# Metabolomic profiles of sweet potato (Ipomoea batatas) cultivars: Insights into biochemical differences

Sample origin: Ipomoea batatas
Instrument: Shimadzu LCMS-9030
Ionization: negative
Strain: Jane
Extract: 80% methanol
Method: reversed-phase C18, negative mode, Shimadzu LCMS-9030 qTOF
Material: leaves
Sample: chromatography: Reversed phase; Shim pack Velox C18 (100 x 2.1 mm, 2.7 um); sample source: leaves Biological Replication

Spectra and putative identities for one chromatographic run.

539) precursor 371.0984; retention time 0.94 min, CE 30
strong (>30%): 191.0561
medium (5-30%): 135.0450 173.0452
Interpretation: Likely formula C16H20O10 ([M-H]-, ion C16H19O10-). Class: Organooxygen compounds.
Structure candidates for C16H20O10 [M-H]-, most likely first: O=C(CC(O)c1ccc(O)c(O)c1)OC1CC(O)(C(=O)O)CC(O)C1O (25%); O=C(O)C(Cc1ccc(O)c(O)c1)OC1CC(O)(C(=O)O)CC(O)C1O (3%); none of these (72%)
Peaks: 191.0561 C7H11O6-; 173.0452 C7H9O5-; 135.0450 C8H7O2-

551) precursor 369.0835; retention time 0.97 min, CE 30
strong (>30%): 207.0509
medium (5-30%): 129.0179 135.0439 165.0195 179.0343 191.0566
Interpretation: Likely formula C16H18O10 ([M-H]-, ion C16H17O10-).
Structure candidates for C16H18O10 [M-H]-, most likely first: O=C(C=Cc1ccc(O)c(O)c1)OC1CC(O)(C(=O)O)C(O)C(O)C1O (13%); O=C(C=Cc1ccc(O)c(O)c1)OC1C(O)C(O)CC(O)(C(=O)O)C1O (in silico) (6%); none of these (81%)
Peaks: 207.0509 C7H11O7-; 191.0566 C7H11O6-; 179.0343 C9H7O4-; 165.0195 C8H5O4-

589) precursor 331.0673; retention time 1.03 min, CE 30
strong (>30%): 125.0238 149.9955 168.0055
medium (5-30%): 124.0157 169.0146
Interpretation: Likely formula C13H16O10 ([M-H]-, ion C13H15O10-).
Peaks: 169.0146 C7H5O5-; 168.0055 C7H4O5-•; 125.0238 C6H5O3-; 124.0157 C6H4O3-•

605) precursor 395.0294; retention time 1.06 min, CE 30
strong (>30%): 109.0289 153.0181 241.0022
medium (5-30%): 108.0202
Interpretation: Composition C13H15O12S-; not identified further.
Peaks: 241.0022 C6H9O8S-; 153.0181 C7H5O4-; 109.0289 C6H5O2-

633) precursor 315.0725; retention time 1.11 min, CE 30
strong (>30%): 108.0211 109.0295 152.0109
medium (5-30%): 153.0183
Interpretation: Likely formula C13H16O9 ([M-H]-, ion C13H15O9-). Class: Organooxygen compounds.
Structure candidates for C13H16O9 [M-H]-, most likely first: gentisic acid 5-O-beta-glucoside, O=C(O)c1cc(OC2OC(CO)C(O)C(O)C2O)ccc1O (15%); Protocatechuic acid 4-O-beta-glucoside, O=C(O)c1ccc(OC2OC(CO)C(O)C(O)C2O)c(O)c1 (4%); 2,3-dihydroxybenzoic acid 3-O-glucoside, O=C(O)c1cccc(OC2OC(CO)C(O)C(O)C2O)c1O (3%); 2,5-dihydroxybenzoic acid 2-O-glucoside, O=C(O)c1cc(O)ccc1OC1OC(CO)C(O)C(O)C1O (3%); none of these (75%)
Peaks: 153.0183 C7H5O4-; 152.0109 C7H4O4-•; 109.0295 C6H5O2-; 108.0211 C6H4O2-•

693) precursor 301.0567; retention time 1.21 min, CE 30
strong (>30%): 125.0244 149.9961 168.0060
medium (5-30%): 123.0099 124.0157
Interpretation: Likely formula C12H14O9 ([M-H]-, ion C12H13O9-).
Peaks: 168.0060 C7H4O5-•; 125.0244 C6H5O3-; 124.0157 C6H4O3-•

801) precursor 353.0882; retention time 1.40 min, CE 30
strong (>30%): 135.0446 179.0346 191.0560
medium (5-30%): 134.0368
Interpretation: Level 2: Chlorogenic Acid | C16H18O9 | [M-H]- | O=C(C=Cc1ccc(O)c(O)c1)OC1CC(O)(C(=O)O)CC(O)C1O. Compound class: Organic oxygen compounds / Organooxygen compounds.
Peaks: 191.0560 C7H11O6- quinate; 179.0346 C9H7O4- caffeate; 135.0446 C8H7O2- (*C=Cc1ccc(O)c(O)c1)

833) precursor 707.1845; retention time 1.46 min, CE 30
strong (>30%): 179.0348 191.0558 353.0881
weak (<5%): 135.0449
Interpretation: Composition C32H35O18-; not identified further.
Peaks: 353.0881 C16H17O9-; 191.0558 C7H11O6-; 179.0348 C9H7O4-; 135.0449 C8H7O2-

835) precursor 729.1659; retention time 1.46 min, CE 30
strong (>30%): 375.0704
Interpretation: Composition C32H34NaO18-; not identified further. Another ion of the same compound would help confirm this.

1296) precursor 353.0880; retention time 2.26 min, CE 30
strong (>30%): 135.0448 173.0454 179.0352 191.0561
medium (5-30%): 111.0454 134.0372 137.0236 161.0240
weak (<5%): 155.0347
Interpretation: Composition C16H17O9-; not identified further. Class: Organooxygen compounds.
Peaks: 191.0561 C7H11O6-; 179.0352 C9H7O4-; 173.0454 C7H9O5-; 161.0240 C9H5O3-; 155.0347 C7H7O4-; 137.0236 C7H5O3-; 135.0448 C8H7O2-; 111.0454 C6H7O2-

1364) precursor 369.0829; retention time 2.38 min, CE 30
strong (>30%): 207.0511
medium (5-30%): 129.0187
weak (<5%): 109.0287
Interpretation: Likely formula C16H18O10 ([M-H]-, ion C16H17O10-).
Structure candidates for C16H18O10 [M-H]-, most likely first: O=C(C=Cc1ccc(O)c(O)c1)OC1CC(O)(C(=O)O)C(O)C(O)C1O (13%); O=C(C=Cc1ccc(O)c(O)c1)OC1C(O)C(O)CC(O)(C(=O)O)C1O (in silico) (6%); none of these (81%)
Peaks: 207.0511 C7H11O7-; 129.0187 C5H5O4-; 109.0287 C6H5O2-

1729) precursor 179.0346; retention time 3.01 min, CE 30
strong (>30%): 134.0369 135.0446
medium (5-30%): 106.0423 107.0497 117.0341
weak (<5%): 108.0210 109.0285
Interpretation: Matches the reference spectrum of Caffeic acid. Formula C9H8O4, ion [M-H]-, structure O=C(O)C=Cc1ccc(O)c(O)c1. Belongs to Phenylpropanoids and polyketides > Cinnamic acids and derivatives.
Peaks: 135.0446 C8H7O2- loss of CO2; 134.0369 C8H6O2-•; 117.0341 C8H5O- loss of CH2O3; 109.0285 C6H5O2- (*c1ccc(O)c(O)c1); 107.0497 C7H7O- loss of C2O3

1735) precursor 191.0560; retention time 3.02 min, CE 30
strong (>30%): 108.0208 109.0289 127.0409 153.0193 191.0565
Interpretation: Composition C7H11O6-; not identified further. May be an in-source fragment.
Peaks: 191.0565 precursor; 109.0289 C6H5O2- loss of CH6O4; 108.0208 C6H4O2-•

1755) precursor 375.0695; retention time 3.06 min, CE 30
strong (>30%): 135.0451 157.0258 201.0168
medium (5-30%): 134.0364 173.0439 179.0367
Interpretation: Composition C16H16NaO9-; not identified further. Class: Cinnamic acids and derivatives. Another ion of the same compound would help confirm this.
Peaks: 201.0168 C9H6NaO4-; 135.0451 C8H7O2-; 134.0364 C8H6O2-•

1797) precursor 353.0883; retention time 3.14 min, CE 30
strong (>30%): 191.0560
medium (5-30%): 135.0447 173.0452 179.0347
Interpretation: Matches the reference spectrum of Chlorogenic Acid. Formula C16H18O9, ion [M-H]-, structure C(=O)(O)C1(O)CC(O)C(O)C(OC(=O)C=Cc2ccc(O)c(O)c2)C1. Compound class: Organic oxygen compounds > Organooxygen compounds.
Peaks: 191.0560 C7H11O6- quinate; 173.0452 C7H9O5- (*C1CC(O)(C(=O)O)CC(O)C1O); 135.0447 C8H7O2- (*C=Cc1ccc(O)c(O)c1)

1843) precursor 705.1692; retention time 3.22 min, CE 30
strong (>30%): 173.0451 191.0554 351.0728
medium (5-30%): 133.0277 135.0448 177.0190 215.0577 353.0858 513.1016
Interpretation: Likely formula C32H34O18 ([M-H]-, ion C32H33O18-). Class: Organooxygen compounds.
Peaks: 513.1016 C25H21O12-; 353.0858 C16H17O9-; 351.0728 C16H15O9-; 191.0554 C7H11O6-; 177.0190 C9H5O4-; 173.0451 C7H9O5-; 135.0448 C8H7O2-

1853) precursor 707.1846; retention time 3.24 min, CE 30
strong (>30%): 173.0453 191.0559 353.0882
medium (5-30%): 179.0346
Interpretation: Composition C32H35O18-; not identified further.
Peaks: 353.0882 C16H17O9-; 191.0559 C7H11O6-; 179.0346 C9H7O4-; 173.0453 C7H9O5-

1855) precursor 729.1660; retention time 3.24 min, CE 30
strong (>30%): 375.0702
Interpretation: Composition C32H34NaO18-; not identified further. Another ion of the same compound would help confirm this.

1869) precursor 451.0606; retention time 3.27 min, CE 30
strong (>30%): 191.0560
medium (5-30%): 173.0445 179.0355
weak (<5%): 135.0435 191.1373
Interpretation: No annotation.

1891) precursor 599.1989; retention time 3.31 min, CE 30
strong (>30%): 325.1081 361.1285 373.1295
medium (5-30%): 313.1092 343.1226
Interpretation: Likely formula C26H34O13 ([M+HCOO]-, ion C27H35O15-).
Peaks: 373.1295 C20H21O7-; 361.1285 C19H21O7-; 343.1226 C12H23O11-; 325.1081 C19H17O5-

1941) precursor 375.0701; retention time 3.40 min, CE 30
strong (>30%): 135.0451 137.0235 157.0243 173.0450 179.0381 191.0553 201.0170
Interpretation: Composition C16H16NaO9-; not identified further. Class: Cinnamic acids and derivatives. Another ion of the same compound would help confirm this.
Peaks: 201.0170 C9H6NaO4-; 191.0553 C7H11O6-; 173.0450 C7H9O5-; 137.0235 C7H5O3-; 135.0451 C8H7O2-

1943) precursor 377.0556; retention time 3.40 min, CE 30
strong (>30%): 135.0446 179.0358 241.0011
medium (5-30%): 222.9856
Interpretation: Composition C14H17O10S-; not identified further. Class: Organooxygen compounds.
Peaks: 241.0011 C6H9O8S-; 135.0446 C8H7O2-

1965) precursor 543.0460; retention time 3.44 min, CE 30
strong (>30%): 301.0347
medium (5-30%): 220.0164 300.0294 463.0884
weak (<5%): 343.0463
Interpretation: Likely formula C21H20O15S ([M-H]-, ion C21H19O15S-). Class: Flavonoids.
Peaks: 463.0884 C21H19O12- loss of SO3; 343.0463 C17H11O8-; 301.0347 C15H9O7-; 300.0294 C12H12O7S-•

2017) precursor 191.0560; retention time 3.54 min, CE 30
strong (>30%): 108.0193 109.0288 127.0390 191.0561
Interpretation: Composition C7H11O6-; not identified further. May be an in-source fragment.
Peaks: 191.0561 precursor; 127.0390 C6H7O3- loss of CH2O2 + H2O; 109.0288 C6H5O2- loss of CH6O4

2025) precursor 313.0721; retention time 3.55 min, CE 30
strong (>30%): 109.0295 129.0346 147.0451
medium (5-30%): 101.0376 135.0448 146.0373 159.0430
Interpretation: Composition C17H13O6-; not identified further.
Peaks: 147.0451 C9H7O2-; 146.0373 C9H6O2-•; 135.0448 C8H7O2-; 129.0346 C9H5O-; 109.0295 C6H5O2-

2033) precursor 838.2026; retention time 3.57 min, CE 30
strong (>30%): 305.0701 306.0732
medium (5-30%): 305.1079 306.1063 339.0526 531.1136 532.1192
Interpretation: Unknown.

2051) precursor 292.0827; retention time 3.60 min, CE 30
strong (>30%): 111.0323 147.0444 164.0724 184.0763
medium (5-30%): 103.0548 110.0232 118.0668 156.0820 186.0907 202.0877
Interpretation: Likely formula C14H15NO6 ([M-H]-, ion C14H14NO6-). Class: Carboxylic acids and derivatives.
Structure candidates for C14H15NO6 [M-H]-, most likely first: O=C(CCC(=O)C(=O)O)NC(Cc1ccccc1)C(=O)O (in silico) (19%); O=C(O)CCC(=O)C(=O)NC(Cc1ccccc1)C(=O)O (in silico) (4%); none of these (77%)
Peaks: 202.0877 C12H12NO2- loss of C2H2O4; 184.0763 C12H10NO-; 164.0724 C9H10NO2-; 156.0820 C11H10N-; 147.0444 C9H7O2-; 118.0668 C8H8N-; 111.0323 C5H5NO2-•; 103.0548 C8H7-

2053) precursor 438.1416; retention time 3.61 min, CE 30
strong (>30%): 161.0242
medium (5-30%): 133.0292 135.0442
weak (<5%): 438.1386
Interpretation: Ion C20H24NO10-; neutral C20H25NO10, RDBE 9; structure open.
Peaks: 438.1386 precursor; 161.0242 C9H5O3-; 135.0442 C8H7O2-; 133.0292 C8H5O2-

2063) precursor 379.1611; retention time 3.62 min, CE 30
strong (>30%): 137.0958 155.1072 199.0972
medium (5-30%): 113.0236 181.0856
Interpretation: Composition C16H27O10-; not identified further.
Peaks: 199.0972 C10H15O4-; 155.1072 C9H15O2-; 113.0236 C5H5O3-

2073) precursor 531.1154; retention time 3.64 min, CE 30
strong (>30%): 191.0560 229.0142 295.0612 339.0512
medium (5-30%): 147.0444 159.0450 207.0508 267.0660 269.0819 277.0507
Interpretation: Composition C25H23O13-; not identified further.
Peaks: 339.0512 C18H11O7-; 295.0612 C17H11O5-; 277.0507 C17H9O4-; 269.0819 C16H13O4-; 267.0660 C16H11O4-; 207.0508 C7H11O7-; 191.0560 C7H11O6-; 159.0450 C10H7O2-; 147.0444 C9H7O2-

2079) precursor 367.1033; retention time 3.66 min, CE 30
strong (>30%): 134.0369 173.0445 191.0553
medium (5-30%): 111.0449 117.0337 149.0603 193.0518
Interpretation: Level 3: C17H20O9 | [M-H]- | 3-O-Feruloylquinic acid or isomer | COc1cc(C=CC(=O)OC2CC(O)(C(=O)O)CC(O)C2O)ccc1O Alternative with the same formula: Methyl chlorogenate (COC(=O)C1(O)CC(O)C(O)C(OC(=O)C=Cc2ccc(O)c(O)c2)C1). Compound class: Organic oxygen compounds > Organooxygen compounds.
Peaks: 191.0553 C7H11O6-; 173.0445 C7H9O5-; 149.0603 C9H9O2-; 134.0369 C8H6O2-•; 117.0337 C8H5O-; 111.0449 C6H7O2-

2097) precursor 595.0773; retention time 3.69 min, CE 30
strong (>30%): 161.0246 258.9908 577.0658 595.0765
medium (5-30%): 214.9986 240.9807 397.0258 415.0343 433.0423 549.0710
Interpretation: Composition C25H23O15S-; not identified further. Class: Organooxygen compounds.
Peaks: 595.0765 precursor; 577.0658 C25H21O14S- loss of H2O; 549.0710 C24H21O13S- loss of CH2O2; 415.0343 C16H15O11S-; 397.0258 C12H13O15-; 258.9908 C9H7O7S-; 240.9807 C9H5O6S-; 161.0246 C9H5O3-

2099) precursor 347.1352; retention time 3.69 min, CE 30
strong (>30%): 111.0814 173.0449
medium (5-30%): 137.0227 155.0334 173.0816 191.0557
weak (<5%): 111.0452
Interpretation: Likely formula C15H24O9 ([M-H]-, ion C15H23O9-). Class: Organooxygen compounds.
Structure candidates for C15H24O9 [M-H]-, most likely first: O=C(O)CCCCCCC(=O)OC1CC(O)(C(=O)O)CC(O)C1O (in silico) (11%); none of these (89%)
Peaks: 191.0557 C7H11O6-; 173.0816 C8H13O4-; 173.0449 C7H9O5-; 111.0814 C7H11O-; 111.0452 C6H7O2-

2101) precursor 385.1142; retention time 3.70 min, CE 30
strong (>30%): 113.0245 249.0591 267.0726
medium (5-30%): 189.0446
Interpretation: Likely formula C17H22O10 ([M-H]-, ion C17H21O10-). Class: Organooxygen compounds.
Peaks: 267.0726 C9H15O9-; 113.0245 C5H5O3-

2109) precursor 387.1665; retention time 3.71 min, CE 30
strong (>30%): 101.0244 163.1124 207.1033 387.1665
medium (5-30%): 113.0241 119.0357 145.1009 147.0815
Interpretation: Likely formula C18H28O9 ([M-H]-, ion C18H27O9-). Class: Fatty Acyls.
Structure candidates for C18H28O9 [M-H]-, most likely first: 12:4+3O fatty acyl hexoside, O=C(O)CC1CCC(=O)C1CC=CCCOC1OC(CO)C(O)C(O)C1O (7%); beta-Glucopyranosyl-11-hydroxyjasmonic acid, CC(C=CCC1C(=O)CCC1CC(=O)O)OC1OC(CO)C(O)C(O)C1O (5%); CC=CC(CC1C(=O)CCC1CC(=O)O)OC1OC(CO)C(O)C(O)C1O (4%); none of these (84%)
Peaks: 387.1665 precursor; 207.1033 C12H15O3-; 163.1124 C11H15O-; 147.0815 C10H11O-; 119.0357 C4H7O4-; 113.0241 C5H5O3-; 101.0244 C4H5O3-

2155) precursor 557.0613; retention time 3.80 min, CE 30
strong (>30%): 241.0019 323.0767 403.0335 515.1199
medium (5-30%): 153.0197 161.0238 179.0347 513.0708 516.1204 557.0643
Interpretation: Likely formula C22H22O15S ([M-H]-, ion C22H21O15S-).
Structure candidates for C22H22O15S [M-H]-, most likely first: O=C(C=Cc1ccc(O)c(O)c1)OCC1OC(Oc2ccc(C(=O)O)cc2O)C(O)C(OS(=O)(=O)O)C1O (in silico) (10%); none of these (90%)
Peaks: 557.0643 precursor; 513.0708 C21H21O13S- loss of CO2; 403.0335 C15H15O11S-; 323.0767 C15H15O8-; 241.0019 C6H9O8S-; 179.0347 C9H7O4-; 161.0238 C9H5O3-; 153.0197 C7H5O4-

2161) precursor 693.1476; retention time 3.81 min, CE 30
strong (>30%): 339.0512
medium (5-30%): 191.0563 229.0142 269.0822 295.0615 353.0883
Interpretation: Likely formula C34H30O16 ([M-H]-, ion C34H29O16-).
Peaks: 353.0883 C16H17O9-; 339.0512 C18H11O7-; 295.0615 C17H11O5-; 269.0822 C16H13O4-; 191.0563 C7H11O6-

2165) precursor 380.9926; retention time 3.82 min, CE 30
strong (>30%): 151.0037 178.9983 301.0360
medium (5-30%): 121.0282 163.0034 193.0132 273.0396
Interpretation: Composition C15H9O10S-; not identified further. Class: Flavonoids.
Peaks: 301.0360 C15H9O7- loss of SO3; 273.0396 C14H9O6-; 193.0132 C9H5O5-
